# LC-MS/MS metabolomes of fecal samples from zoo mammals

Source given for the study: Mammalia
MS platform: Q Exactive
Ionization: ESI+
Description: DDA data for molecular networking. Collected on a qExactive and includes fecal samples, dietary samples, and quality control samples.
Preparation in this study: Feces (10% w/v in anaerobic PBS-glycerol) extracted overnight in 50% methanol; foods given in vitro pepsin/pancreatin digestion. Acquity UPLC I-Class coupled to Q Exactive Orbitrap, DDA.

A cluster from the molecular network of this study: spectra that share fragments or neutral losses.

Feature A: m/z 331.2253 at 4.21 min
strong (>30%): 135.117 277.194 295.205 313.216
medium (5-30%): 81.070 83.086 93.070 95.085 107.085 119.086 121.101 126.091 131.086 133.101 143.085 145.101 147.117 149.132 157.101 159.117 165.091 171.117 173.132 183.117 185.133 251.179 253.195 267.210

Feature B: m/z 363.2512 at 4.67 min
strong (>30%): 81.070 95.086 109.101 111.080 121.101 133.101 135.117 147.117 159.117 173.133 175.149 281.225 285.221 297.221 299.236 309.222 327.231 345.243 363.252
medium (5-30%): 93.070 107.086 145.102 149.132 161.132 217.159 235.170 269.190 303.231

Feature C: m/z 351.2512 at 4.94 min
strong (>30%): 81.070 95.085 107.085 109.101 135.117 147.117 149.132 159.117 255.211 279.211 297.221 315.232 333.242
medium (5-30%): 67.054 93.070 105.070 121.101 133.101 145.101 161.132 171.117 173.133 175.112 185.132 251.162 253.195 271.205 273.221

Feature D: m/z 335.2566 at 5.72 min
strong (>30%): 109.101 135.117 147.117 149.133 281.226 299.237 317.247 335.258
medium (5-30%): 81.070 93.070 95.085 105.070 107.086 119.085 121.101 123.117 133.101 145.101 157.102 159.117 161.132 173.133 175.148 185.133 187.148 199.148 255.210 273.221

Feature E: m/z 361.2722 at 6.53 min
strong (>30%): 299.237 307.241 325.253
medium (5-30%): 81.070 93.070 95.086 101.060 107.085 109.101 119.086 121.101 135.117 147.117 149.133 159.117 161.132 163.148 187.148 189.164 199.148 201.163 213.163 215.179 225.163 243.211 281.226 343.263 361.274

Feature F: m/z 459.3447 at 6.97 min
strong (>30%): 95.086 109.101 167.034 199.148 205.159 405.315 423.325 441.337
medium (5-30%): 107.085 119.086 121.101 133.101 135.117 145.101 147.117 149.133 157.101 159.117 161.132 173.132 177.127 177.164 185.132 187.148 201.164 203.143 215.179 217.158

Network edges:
D to C: +15.995, +O
D to E: +26.016, +C2H2
A to D: +4.031, +H4
D to F: +124.088, +C8H12O
D to B: +27.995, +CO

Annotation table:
D: [M+H]+ of C21H34O3. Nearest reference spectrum 11-Keto-pregnanediol, CC(O)C1CCC2C3CCC4CC(O)CCC4(C)C3C(=O)CC12C; the fit is partial, so an isomer is as likely.
C: Level 3: related to the [M+H-H2O]+ ion of aphidicolin, CC1(CO)C(O)CCC2(C)C1CCC1CC3CC12CCC3(O)CO, with +CH2O (+30.0106 Da). That gives C21H35O4+. Treat the relationship as a lead only.
E: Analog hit: a known compound | CC(CCC(=O)O)C1CCC2C3C(=O)CC4CC(=O)CCC4(C)C3CCC12C | [M+H]+ | delta -27.9949 | -CO. Ion C23H37O3+, neutral C23H36O3. The scaffold is a hypothesis.
A: Ion formula C21H31O3+; adduct and structure open.
F: Ion C29H47O4+, likely [M+H]+ of C29H46O4; structure open.
B: Ion formula C22H35O4+; adduct and structure open.
